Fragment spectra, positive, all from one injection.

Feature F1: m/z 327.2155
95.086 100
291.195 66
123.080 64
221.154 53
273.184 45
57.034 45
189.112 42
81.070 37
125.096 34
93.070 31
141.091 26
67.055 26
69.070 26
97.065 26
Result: Likely formula C18H30O5 ([M+H]+, ion C18H31O5+). RT 2.5 min.
Peaks:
m/z 291.195 C18H27O3+ loss of 2 H2O
m/z 273.184 C18H25O2+ loss of 3 H2O
m/z 221.154 C14H21O2+ loss of C4H10O3
m/z 189.112 C9H17O4+ loss of C9H14O
m/z 141.091 C8H13O2+ loss of C10H18O3
m/z 125.096 C8H13O+
m/z 123.080 C8H11O+
m/z 97.065 C6H9O+
m/z 95.086 C7H11+
m/z 93.070 C7H9+
m/z 81.070 C6H9+
m/z 69.070 C5H9+
m/z 67.055 C5H7+
m/z 57.034 C3H5O+

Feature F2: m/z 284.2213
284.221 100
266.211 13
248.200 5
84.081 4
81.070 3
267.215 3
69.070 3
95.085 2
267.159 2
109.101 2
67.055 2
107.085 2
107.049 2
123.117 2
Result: Likely formula C16H29NO3 ([M+H]+, ion C16H30NO3+). RT 2.5 min.
Peaks:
m/z 284.221 precursor
m/z 266.211 C16H28NO2+ loss of H2O
m/z 248.200 C16H26NO+ loss of 2 H2O
m/z 123.117 C9H15+ loss of C7H15NO3
m/z 109.101 C8H13+ loss of C8H17NO3
m/z 107.085 C8H11+ loss of C8H19NO3
m/z 107.049 C7H7O+ loss of C9H23NO2
m/z 95.085 C7H11+ loss of C9H19NO3
m/z 84.081 C5H10N+
m/z 81.070 C6H9+
m/z 69.070 C5H9+
m/z 67.055 C5H7+

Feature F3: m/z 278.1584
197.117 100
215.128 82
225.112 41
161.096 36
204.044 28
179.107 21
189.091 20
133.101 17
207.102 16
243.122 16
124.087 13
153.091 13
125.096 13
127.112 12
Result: Likely formula C12H20O6 ([M+NH4]+, ion C12H24NO6+). RT 2.5 min.
Ranked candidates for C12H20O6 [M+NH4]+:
14% O=C(O)CCCCCCCC(=O)CC(O)C(=O)O (in silico)
9% 8-[(2S,4S)-2,4-dihydroxy-3-oxooxolan-2-yl]octanoic acid, O=C(O)CCCCCCCC1(O)OCC(O)C1=O
77% not listed
Peaks:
m/z 243.122 C12H19O5+ loss of H2O + NH3
m/z 225.112 C12H17O4+ loss of 2 H2O + NH3
m/z 215.128 C11H19O4+ loss of CH5NO2
m/z 207.102 C12H15O3+ loss of H9NO3
m/z 197.117 C11H17O3+ loss of CH7NO3
m/z 189.091 C12H13O2+ loss of H11NO4
m/z 179.107 C11H15O2+ loss of CH9NO4
m/z 161.096 C11H13O+ loss of CH11NO5
m/z 153.091 C9H13O2+ loss of C3H11NO4
m/z 127.112 C8H15O+ loss of C4H9NO5
m/z 125.096 C8H13O+ loss of C4H11NO5

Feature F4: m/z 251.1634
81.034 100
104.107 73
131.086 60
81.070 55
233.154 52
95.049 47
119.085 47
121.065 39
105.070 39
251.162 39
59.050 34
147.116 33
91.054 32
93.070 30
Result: Composition C15H23O3+; not identified further. RT 2.6 min.
Ranked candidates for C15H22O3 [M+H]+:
19% 11-(furan-2-yl)undec-9-enoic acid, O=C(O)CCCCCCCC=CCc1ccco1
81% not listed
Peaks:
m/z 251.162 precursor
m/z 233.154 C15H21O2+ loss of H2O
m/z 147.116 C11H15+ loss of C4H8O3
m/z 131.086 C10H11+ loss of C5H12O3
m/z 121.065 C8H9O+ loss of C7H14O2
m/z 119.085 C9H11+ loss of C6H12O3
m/z 105.070 C8H9+ loss of C7H14O3
m/z 95.049 C6H7O+ loss of C9H16O2
m/z 93.070 C7H9+ loss of C8H14O3
m/z 91.054 C7H7+ loss of C8H16O3
m/z 81.070 C6H9+ loss of C9H14O3
m/z 81.034 C5H5O+ loss of C10H18O2
m/z 59.050 C3H7O+ loss of C12H16O2

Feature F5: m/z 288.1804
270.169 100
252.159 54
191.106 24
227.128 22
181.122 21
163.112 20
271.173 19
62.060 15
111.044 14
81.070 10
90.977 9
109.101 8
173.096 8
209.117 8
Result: Composition C14H26NO5+; not identified further. RT 2.6 min.
Peaks:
m/z 270.169 C14H24NO4+ loss of H2O
m/z 252.159 C14H22NO3+ loss of 2 H2O
m/z 227.128 C12H19O4+ loss of C2H7NO
m/z 209.117 C12H17O3+ loss of C2H9NO2
m/z 191.106 C12H15O2+ loss of C2H11NO3
m/z 181.122 C11H17O2+ loss of C3H9NO3
m/z 173.096 C12H13O+ loss of C2H13NO4
m/z 163.112 C11H15O+ loss of C3H11NO4
m/z 111.044 C6H7O2+ loss of C8H19NO3
m/z 109.101 C8H13+ loss of C6H13NO5
m/z 81.070 C6H9+
m/z 62.060 C2H8NO+

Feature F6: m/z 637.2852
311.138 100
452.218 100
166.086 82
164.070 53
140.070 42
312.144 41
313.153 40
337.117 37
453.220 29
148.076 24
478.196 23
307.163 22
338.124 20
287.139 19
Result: Likely formula C33H40N4O9 ([M+H]+, ion C33H41N4O9+). RT 2.6 min.
Ranked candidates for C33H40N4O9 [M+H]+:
6% CC1=C(CCC(=O)O)C(=Cc2[nH]c(CC3NC(=O)C(C(O)CO)=C3C)c(C)c2CCC(=O)O)N=C1C=C1NC(=O)C(C)=C1CCO (in silico)
4% Cc1c(C=O)[nH]c(Cc2[nH]c3c(c2C)C(=O)C(C(=O)O)C3c2[nH]c(CC3NC(=O)C(CO)C3C)c(C)c2CCC(=O)O)c1CCO (in silico)
90% not listed
Peaks:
m/z 478.196 C26H28N3O6+ loss of C7H13NO3
m/z 452.218 C25H30N3O5+ loss of C8H11NO4
m/z 338.124 C16H20NO7+
m/z 337.117 C19H17N2O4+
m/z 313.153 C18H21N2O3+
m/z 311.138 C18H19N2O3+
m/z 287.139 C16H19N2O3+
m/z 166.086 C9H12NO2+
m/z 164.070 C9H10NO2+
m/z 148.076 C9H10NO+
m/z 140.070 C7H10NO2+

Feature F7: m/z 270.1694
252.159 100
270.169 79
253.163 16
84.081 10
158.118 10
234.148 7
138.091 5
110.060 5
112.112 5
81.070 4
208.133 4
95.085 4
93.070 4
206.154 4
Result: Composition C14H24NO4+; not identified further. RT 2.6 min.
Peaks:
m/z 270.169 precursor
m/z 252.159 C14H22NO3+ loss of H2O
m/z 234.148 C14H20NO2+ loss of 2 H2O
m/z 158.118 C8H16NO2+ loss of C6H8O2
m/z 138.091 C8H12NO+ loss of C6H12O3
m/z 112.112 C7H14N+ loss of C7H10O4
m/z 110.060 C6H8NO+ loss of C8H16O3
m/z 84.081 C5H10N+ loss of C9H14O4
m/z 81.070 C6H9+ loss of C8H15NO4

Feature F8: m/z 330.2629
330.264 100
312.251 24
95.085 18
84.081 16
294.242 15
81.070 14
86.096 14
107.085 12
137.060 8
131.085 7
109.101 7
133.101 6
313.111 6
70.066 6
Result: Likely formula C18H35NO4 ([M+H]+, ion C18H36NO4+). RT 2.6 min.
Peaks:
m/z 330.264 precursor
m/z 312.251 C18H34NO3+ loss of H2O
m/z 294.242 C18H32NO2+ loss of 2 H2O
m/z 137.060 C8H9O2+ loss of C10H27NO2
m/z 131.085 C10H11+ loss of C8H25NO4
m/z 109.101 C8H13+
m/z 107.085 C8H11+
m/z 95.085 C7H11+
m/z 86.096 C5H12N+
m/z 84.081 C5H10N+
m/z 81.070 C6H9+
m/z 70.066 C4H8N+

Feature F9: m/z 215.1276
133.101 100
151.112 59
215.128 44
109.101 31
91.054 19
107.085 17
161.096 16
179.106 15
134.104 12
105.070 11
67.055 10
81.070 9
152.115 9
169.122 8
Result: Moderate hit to 2-Undecenedioic acid, O=C(O)C=CCCCCCCCC(=O)O; C11H18O4 as [M+H]+. The formula is firmer than the structure. RT 2.6 min.
Peaks:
m/z 215.128 precursor
m/z 151.112 C10H15O+ loss of CH2O2 + H2O
m/z 109.101 C8H13+ loss of C3H6O4
m/z 107.085 C8H11+ loss of C3H8O4
m/z 105.070 C8H9+ loss of C3H10O4
m/z 91.054 C7H7+ loss of C4H12O4
m/z 81.070 C6H9+ loss of C5H10O4

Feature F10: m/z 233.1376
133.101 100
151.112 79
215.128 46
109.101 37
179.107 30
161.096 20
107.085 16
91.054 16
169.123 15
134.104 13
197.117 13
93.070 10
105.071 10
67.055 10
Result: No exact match. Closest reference: Hydroxysebacic acid, O=C(O)CCCCCCC(O)CC(=O)O ([M+H]+ 219.1227), shifted by +14.0157 (+CH2). So [M+H]+ of C11H20O5. Treat the relationship as a lead only. RT 2.7 min.
Peaks:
m/z 215.128 C11H19O4+ loss of H2O
m/z 197.117 C11H17O3+ loss of 2 H2O
m/z 179.107 C11H15O2+ loss of 3 H2O
m/z 169.123 C10H17O2+ loss of CH2O2 + H2O
m/z 161.096 C11H13O+ loss of H8O4
m/z 151.112 C10H15O+ loss of CH6O4
m/z 109.101 C8H13+ loss of C3H8O5
m/z 107.085 C8H11+ loss of C3H10O5
m/z 105.071 C8H9+ loss of C3H12O5
m/z 93.070 C7H9+ loss of C4H12O5
m/z 91.054 C7H7+ loss of C4H14O5
m/z 67.055 C5H7+ loss of C6H14O5

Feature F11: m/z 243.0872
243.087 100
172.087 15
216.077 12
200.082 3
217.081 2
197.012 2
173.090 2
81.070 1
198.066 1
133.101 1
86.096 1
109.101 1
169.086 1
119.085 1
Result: Neutral formula C12H10N4O2 ([M+H]+); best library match lumichrome, SMILES Cc1cc2nc3nc(O)nc(O)c3nc2cc1C. RT 2.7 min.
Peaks:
m/z 243.087 precursor
m/z 216.077 C11H10N3O2+ loss of HCN
m/z 200.082 C11H10N3O+ loss of HNCO
m/z 198.066 C11H8N3O+ loss of CH3NO
m/z 172.087 C10H10N3+ loss of C2HNO2

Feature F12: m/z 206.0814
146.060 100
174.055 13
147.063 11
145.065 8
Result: Likely formula C11H11NO3 ([M+H]+, ion C11H12NO3+). RT 2.7 min.
Ranked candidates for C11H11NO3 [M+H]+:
40% Methyl oxindole-3-acetate, COC(=O)CC1C(=O)Nc2ccccc21
60% not listed
Peaks:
m/z 174.055 C10H8NO2+ loss of CH4O
m/z 146.060 C9H8NO+ loss of C2H4O2
m/z 145.065 C10H9O+ loss of CH3NO2

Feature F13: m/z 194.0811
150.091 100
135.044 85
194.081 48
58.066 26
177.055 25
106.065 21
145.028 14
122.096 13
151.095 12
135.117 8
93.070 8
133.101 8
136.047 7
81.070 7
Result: Tentative composition C10H12NO3+. RT 2.7 min.
Peaks:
m/z 194.081 precursor
m/z 177.055 C10H9O3+ loss of NH3
m/z 150.091 C9H12NO+ loss of CO2
m/z 145.028 C9H5O2+ loss of CH7NO
m/z 135.044 C8H7O2+ loss of C2H5NO
m/z 122.096 C8H12N+ loss of C2O3
m/z 106.065 C7H8N+ loss of C3H4O3
m/z 93.070 C7H9+ loss of C3H3NO3
m/z 81.070 C6H9+ loss of C4H3NO3
m/z 58.066 C3H8N+ loss of C7H4O3

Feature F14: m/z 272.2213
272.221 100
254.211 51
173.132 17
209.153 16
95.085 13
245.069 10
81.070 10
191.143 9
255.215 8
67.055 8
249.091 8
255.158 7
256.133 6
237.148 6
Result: Likely formula C15H29NO3 ([M+H]+, ion C15H30NO3+). RT 2.7 min.
Ranked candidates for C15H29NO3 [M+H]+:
40% COC(=O)CCCCCCCC1CCC(O)C(C)N1
60% not listed
Peaks:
m/z 272.221 precursor
m/z 254.211 C15H28NO2+ loss of H2O
m/z 209.153 C13H21O2+ loss of C2H9NO
m/z 191.143 C13H19O+ loss of C2H11NO2
m/z 173.132 C13H17+ loss of C2H13NO3
m/z 95.085 C7H11+ loss of C8H19NO3
m/z 81.070 C6H9+ loss of C9H21NO3
m/z 67.055 C5H7+

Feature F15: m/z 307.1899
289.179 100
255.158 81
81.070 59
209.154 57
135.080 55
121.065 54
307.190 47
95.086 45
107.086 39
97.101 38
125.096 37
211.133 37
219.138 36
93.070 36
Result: Level 4: C18H27O4+. RT 2.7 min.
Peaks:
m/z 307.190 precursor
m/z 289.179 C18H25O3+ loss of H2O
m/z 255.158 C14H23O4+ loss of C4H4
m/z 219.138 C14H19O2+ loss of C4H8O2
m/z 211.133 C12H19O3+ loss of C6H8O
m/z 209.154 C13H21O2+ loss of C5H6O2
m/z 135.080 C9H11O+ loss of C9H16O3
m/z 125.096 C8H13O+ loss of C10H14O3
m/z 121.065 C8H9O+ loss of C10H18O3
m/z 107.086 C8H11+
m/z 97.101 C7H13+
m/z 95.086 C7H11+
m/z 93.070 C7H9+
m/z 81.070 C6H9+

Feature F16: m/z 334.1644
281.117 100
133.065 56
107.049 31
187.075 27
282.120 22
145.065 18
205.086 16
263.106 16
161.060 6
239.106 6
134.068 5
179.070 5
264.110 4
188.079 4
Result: Likely formula C18H20O5 ([M+NH4]+, ion C18H24NO5+). RT 2.7 min.
Peaks:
m/z 281.117 C18H17O3+ loss of 2 H2O + NH3
m/z 263.106 C18H15O2+ loss of H9NO3
m/z 239.106 C16H15O2+ loss of C2H9NO3
m/z 205.086 C12H13O3+ loss of C6H11NO2
m/z 187.075 C12H11O2+ loss of C6H13NO3
m/z 179.070 C10H11O3+ loss of C8H13NO2
m/z 161.060 C10H9O2+ loss of C8H15NO3
m/z 145.065 C10H9O+ loss of C8H15NO4
m/z 133.065 C9H9O+
m/z 107.049 C7H7O+

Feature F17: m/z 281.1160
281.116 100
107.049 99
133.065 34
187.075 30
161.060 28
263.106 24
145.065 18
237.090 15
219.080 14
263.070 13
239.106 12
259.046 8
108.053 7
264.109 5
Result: Composition C18H17O3+; not identified further. RT 2.7 min.
Peaks:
m/z 281.116 precursor
m/z 263.106 C18H15O2+ loss of H2O
m/z 239.106 C16H15O2+ loss of C2H2O
m/z 237.090 C16H13O2+ loss of C2H4O
m/z 219.080 C16H11O+ loss of C2H6O2
m/z 187.075 C12H11O2+ loss of C6H6O
m/z 161.060 C10H9O2+ loss of C8H8O
m/z 145.065 C10H9O+ loss of C8H8O2
m/z 133.065 C9H9O+ loss of C9H8O2
m/z 107.049 C7H7O+ loss of C11H10O2

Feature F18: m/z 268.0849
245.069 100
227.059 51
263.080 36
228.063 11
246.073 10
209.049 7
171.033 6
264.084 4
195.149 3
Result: No confident match or formula. RT 2.7 min.

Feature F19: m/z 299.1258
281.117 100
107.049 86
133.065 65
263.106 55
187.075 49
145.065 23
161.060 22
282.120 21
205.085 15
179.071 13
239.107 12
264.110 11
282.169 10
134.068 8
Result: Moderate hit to Enterolactone, O=C1OCC(Cc2cccc(O)c2)C1Cc1cccc(O)c1; C18H18O4 as [M+H]+. The formula is firmer than the structure. RT 2.7 min.
Peaks:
m/z 281.117 C18H17O3+ loss of H2O
m/z 263.106 C18H15O2+ loss of 2 H2O
m/z 239.107 C16H15O2+ loss of C2H4O2
m/z 205.085 C12H13O3+ loss of C6H6O
m/z 187.075 C12H11O2+ loss of C6H8O2
m/z 179.071 C10H11O3+ loss of C8H8O
m/z 161.060 C10H9O2+ loss of C8H10O2
m/z 145.065 C10H9O+ loss of C8H10O3
m/z 133.065 C9H9O+ loss of C9H10O3
m/z 107.049 C7H7O+ loss of C11H12O3

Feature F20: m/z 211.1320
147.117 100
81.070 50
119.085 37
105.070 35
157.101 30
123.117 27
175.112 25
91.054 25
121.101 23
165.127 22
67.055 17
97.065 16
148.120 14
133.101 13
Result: Composition C12H19O3+; not identified further. Possibly formed in the source. RT 2.8 min.
Peaks:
m/z 175.112 C12H15O+ loss of 2 H2O
m/z 165.127 C11H17O+ loss of CH2O2
m/z 157.101 C12H13+ loss of 3 H2O
m/z 147.117 C11H15+ loss of CH2O2 + H2O
m/z 123.117 C9H15+ loss of C3H4O3
m/z 119.085 C9H11+ loss of C3H8O3
m/z 105.070 C8H9+ loss of C4H10O3
m/z 97.065 C6H9O+ loss of C6H10O2
m/z 91.054 C7H7+ loss of C5H12O3
m/z 81.070 C6H9+ loss of C6H10O3
m/z 67.055 C5H7+ loss of C7H12O3

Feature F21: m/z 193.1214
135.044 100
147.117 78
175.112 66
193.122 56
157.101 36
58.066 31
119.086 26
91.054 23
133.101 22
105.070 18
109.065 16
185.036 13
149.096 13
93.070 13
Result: Composition C12H17O2+; not identified further. RT 2.8 min.
Peaks:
m/z 193.122 precursor
m/z 175.112 C12H15O+ loss of H2O
m/z 157.101 C12H13+ loss of 2 H2O
m/z 149.096 C10H13O+ loss of C2H4O
m/z 147.117 C11H15+ loss of CH2O2
m/z 135.044 C8H7O2+ loss of C4H10
m/z 119.086 C9H11+ loss of C3H6O2
m/z 109.065 C7H9O+ loss of C5H8O
m/z 105.070 C8H9+ loss of C4H8O2
m/z 93.070 C7H9+ loss of C5H8O2
m/z 91.054 C7H7+ loss of C5H10O2

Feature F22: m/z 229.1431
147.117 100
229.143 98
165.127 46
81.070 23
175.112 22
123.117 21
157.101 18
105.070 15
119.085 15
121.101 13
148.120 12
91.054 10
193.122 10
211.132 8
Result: Level 3: C12H20O4 | [M+H]+ | FA 12:2;O2 or isomer. Only the carbons, unsaturation and extra oxygens of the chain are known. Belongs to fatty acid. RT 2.8 min.
Peaks:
m/z 229.143 precursor
m/z 193.122 C12H17O2+ loss of 2 H2O
m/z 175.112 C12H15O+ loss of 3 H2O
m/z 165.127 C11H17O+ loss of CH2O2 + H2O
m/z 157.101 C12H13+ loss of H8O4
m/z 147.117 C11H15+ loss of CH6O4
m/z 123.117 C9H15+ loss of C3H6O4
m/z 119.085 C9H11+ loss of C3H10O4
m/z 105.070 C8H9+ loss of C4H12O4
m/z 91.054 C7H7+ loss of C5H14O4
m/z 81.070 C6H9+ loss of C6H12O4

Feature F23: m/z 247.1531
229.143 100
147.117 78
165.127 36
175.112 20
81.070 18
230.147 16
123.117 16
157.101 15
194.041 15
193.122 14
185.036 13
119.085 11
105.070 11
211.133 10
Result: Likely formula C12H22O5 ([M+H]+, ion C12H23O5+). RT 2.8 min.
Ranked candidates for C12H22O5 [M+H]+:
30% 3-hydroxydodecanedioic acid, O=C(O)CCCCCCCCC(O)CC(=O)O
8% 6-hydroxydodecanedioic acid, O=C(O)CCCCCC(O)CCCCC(=O)O
5% 5-hydroxydodecanedioic acid, O=C(O)CCCCCCC(O)CCCC(=O)O
57% not listed
Peaks:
m/z 229.143 C12H21O4+ loss of H2O
m/z 211.133 C12H19O3+ loss of 2 H2O
m/z 193.122 C12H17O2+ loss of 3 H2O
m/z 175.112 C12H15O+ loss of H8O4
m/z 165.127 C11H17O+ loss of CH6O4
m/z 157.101 C12H13+ loss of H10O5
m/z 147.117 C11H15+ loss of CH8O5
m/z 123.117 C9H15+ loss of C3H8O5
m/z 119.085 C9H11+ loss of C3H12O5
m/z 105.070 C8H9+ loss of C4H14O5
m/z 81.070 C6H9+ loss of C6H14O5

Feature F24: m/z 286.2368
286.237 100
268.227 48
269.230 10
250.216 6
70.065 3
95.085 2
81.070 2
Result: Likely formula C16H31NO3 ([M+H]+, ion C16H32NO3+). RT 2.8 min.
Ranked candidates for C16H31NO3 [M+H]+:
14% CC1NC(CCCCCCCCCC(=O)O)CCC1O (in silico)
86% not listed
Peaks:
m/z 286.237 precursor
m/z 268.227 C16H30NO2+ loss of H2O
m/z 250.216 C16H28NO+ loss of 2 H2O
m/z 95.085 C7H11+ loss of C9H21NO3
m/z 70.065 C4H8N+

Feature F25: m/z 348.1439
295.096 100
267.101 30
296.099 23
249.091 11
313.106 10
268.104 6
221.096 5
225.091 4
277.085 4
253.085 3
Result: Likely formula C18H18O6 ([M+NH4]+, ion C18H22NO6+). RT 2.8 min.
Ranked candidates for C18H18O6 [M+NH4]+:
9% O=C(O)CCc1ccc(O)c(-c2cc(CCC(=O)O)ccc2O)c1
4% 2,2-bis(3-hydroxyphenyl)hexanedioic acid, O=C(O)CCCC(C(=O)O)(c1cccc(O)c1)c1cccc(O)c1
3% O=C(O)CCc1cccc(O)c1-c1c(O)cccc1CCC(=O)O (in silico)
84% not listed
Peaks:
m/z 313.106 C18H17O5+ loss of H2O + NH3
m/z 295.096 C18H15O4+ loss of 2 H2O + NH3
m/z 267.101 C17H15O3+ loss of CH7NO3
m/z 249.091 C17H13O2+ loss of CH9NO4
m/z 221.096 C16H13O+ loss of C2H9NO5

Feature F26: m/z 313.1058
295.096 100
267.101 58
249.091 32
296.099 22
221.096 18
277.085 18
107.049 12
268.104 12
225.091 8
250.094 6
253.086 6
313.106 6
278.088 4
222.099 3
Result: Likely formula C18H16O5 ([M+H]+, ion C18H17O5+). RT 2.8 min.
Peaks:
m/z 313.106 precursor
m/z 295.096 C18H15O4+ loss of H2O
m/z 277.085 C18H13O3+ loss of 2 H2O
m/z 267.101 C17H15O3+ loss of CH2O2
m/z 253.086 C16H13O3+ loss of C2H4O2
m/z 249.091 C17H13O2+ loss of CH2O2 + H2O
m/z 225.091 C15H13O2+ loss of C3H4O3
m/z 221.096 C16H13O+ loss of C2H4O4
m/z 107.049 C7H7O+

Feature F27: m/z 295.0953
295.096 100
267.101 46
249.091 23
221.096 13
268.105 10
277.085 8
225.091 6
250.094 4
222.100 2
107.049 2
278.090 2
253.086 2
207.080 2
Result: Composition C18H15O4+; not identified further. RT 2.8 min.
Peaks:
m/z 295.096 precursor
m/z 277.085 C18H13O3+ loss of H2O
m/z 267.101 C17H15O3+ loss of CO
m/z 253.086 C16H13O3+ loss of C2H2O
m/z 249.091 C17H13O2+ loss of CH2O2
m/z 225.091 C15H13O2+ loss of C3H2O2
m/z 221.096 C16H13O+ loss of C2H2O3
m/z 107.049 C7H7O+ loss of C11H8O3

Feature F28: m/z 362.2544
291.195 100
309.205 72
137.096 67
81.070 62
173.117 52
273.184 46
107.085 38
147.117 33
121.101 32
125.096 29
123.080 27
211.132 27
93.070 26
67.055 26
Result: Composition C18H36NO6+; not identified further. RT 2.9 min.
Peaks:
m/z 309.205 C18H29O4+ loss of 2 H2O + NH3
m/z 291.195 C18H27O3+ loss of H9NO3
m/z 273.184 C18H25O2+ loss of H11NO4
m/z 173.117 C9H17O3+ loss of C9H19NO3
m/z 147.117 C11H15+
m/z 137.096 C9H13O+
m/z 125.096 C8H13O+
m/z 123.080 C8H11O+
m/z 107.085 C8H11+
m/z 93.070 C7H9+
m/z 81.070 C6H9+
m/z 67.055 C5H7+

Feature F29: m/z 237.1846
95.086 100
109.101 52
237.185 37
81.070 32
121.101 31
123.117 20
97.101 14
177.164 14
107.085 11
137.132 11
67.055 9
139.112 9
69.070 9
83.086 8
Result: Likely formula C15H24O2 ([M+H]+, ion C15H25O2+). RT 2.9 min.
Peaks:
m/z 237.185 precursor
m/z 177.164 C13H21+ loss of C2H4O2
m/z 139.112 C9H15O+ loss of C6H10O
m/z 137.132 C10H17+ loss of C5H8O2
m/z 123.117 C9H15+ loss of C6H10O2
m/z 109.101 C8H13+ loss of C7H12O2
m/z 107.085 C8H11+ loss of C7H14O2
m/z 97.101 C7H13+ loss of C8H12O2
m/z 95.086 C7H11+ loss of C8H14O2
m/z 83.086 C6H11+ loss of C9H14O2
m/z 81.070 C6H9+ loss of C9H16O2
m/z 69.070 C5H9+ loss of C10H16O2
m/z 67.055 C5H7+ loss of C10H18O2

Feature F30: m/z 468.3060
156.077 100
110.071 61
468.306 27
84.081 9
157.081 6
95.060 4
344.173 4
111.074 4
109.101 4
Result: Likely formula C24H41N3O6 ([M+H]+, ion C24H42N3O6+). Likely class: Carboxylic acids and derivatives. RT 2.9 min.
Peaks:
m/z 468.306 precursor
m/z 156.077 C6H10N3O2+
m/z 110.071 C5H8N3+
m/z 84.081 C5H10N+

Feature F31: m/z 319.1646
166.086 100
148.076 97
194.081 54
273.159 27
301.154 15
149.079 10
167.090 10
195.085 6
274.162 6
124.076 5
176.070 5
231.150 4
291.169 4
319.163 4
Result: Likely formula C17H22N2O4 ([M+H]+, ion C17H23N2O4+). RT 2.9 min.
Peaks:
m/z 319.163 precursor
m/z 301.154 C17H21N2O3+ loss of H2O
m/z 273.159 C16H21N2O2+ loss of CH2O2
m/z 194.081 C10H12NO3+ loss of C7H11NO
m/z 176.070 C10H10NO2+ loss of C7H13NO2
m/z 166.086 C9H12NO2+ loss of C8H11NO2
m/z 148.076 C9H10NO+ loss of C8H13NO3
m/z 124.076 C7H10NO+ loss of C10H13NO3

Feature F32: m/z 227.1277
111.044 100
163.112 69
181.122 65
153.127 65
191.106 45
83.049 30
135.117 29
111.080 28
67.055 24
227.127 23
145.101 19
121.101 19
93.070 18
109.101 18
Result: Composition C12H19O4+; not identified further. Possibly formed in the source. RT 2.9 min.
Peaks:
m/z 227.127 precursor
m/z 191.106 C12H15O2+ loss of 2 H2O
m/z 181.122 C11H17O2+ loss of CH2O2
m/z 163.112 C11H15O+ loss of CH2O2 + H2O
m/z 153.127 C10H17O+ loss of C2H2O3
m/z 145.101 C11H13+ loss of CH6O4
m/z 135.117 C10H15+ loss of C2H4O4
m/z 111.080 C7H11O+ loss of C5H8O3
m/z 111.044 C6H7O2+ loss of C6H12O2
m/z 109.101 C8H13+ loss of C4H6O4
m/z 93.070 C7H9+ loss of C5H10O4
m/z 83.049 C5H7O+ loss of C7H12O3
m/z 67.055 C5H7+ loss of C7H12O4

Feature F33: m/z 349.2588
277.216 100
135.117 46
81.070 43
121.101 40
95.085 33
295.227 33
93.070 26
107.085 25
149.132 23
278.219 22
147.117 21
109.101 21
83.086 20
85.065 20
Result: Likely formula C18H36O6 ([M+H]+, ion C18H37O6+). RT 2.9 min.
Ranked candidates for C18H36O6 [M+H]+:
19% 9,10,12,13-Tetrahydroxyoctadecanoic acid, CCCCCC(O)C(O)CC(O)C(O)CCCCCCCC(=O)O
5% O=C(O)CCCCCCCC(O)CCC(O)C(O)CCCCCO (in silico)
76% not listed
Peaks:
m/z 295.227 C18H31O3+ loss of 3 H2O
m/z 277.216 C18H29O2+ loss of H8O4
m/z 149.132 C11H17+
m/z 147.117 C11H15+
m/z 135.117 C10H15+
m/z 109.101 C8H13+
m/z 107.085 C8H11+
m/z 95.085 C7H11+
m/z 93.070 C7H9+
m/z 85.065 C5H9O+
m/z 83.086 C6H11+
m/z 81.070 C6H9+

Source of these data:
Organism or sample type: Mus musculus
Instrument: Q Exactive
Method: C18 UHPLC, Q Exactive, positive mode
Material: feces
Strain: C57BL/6N
Project: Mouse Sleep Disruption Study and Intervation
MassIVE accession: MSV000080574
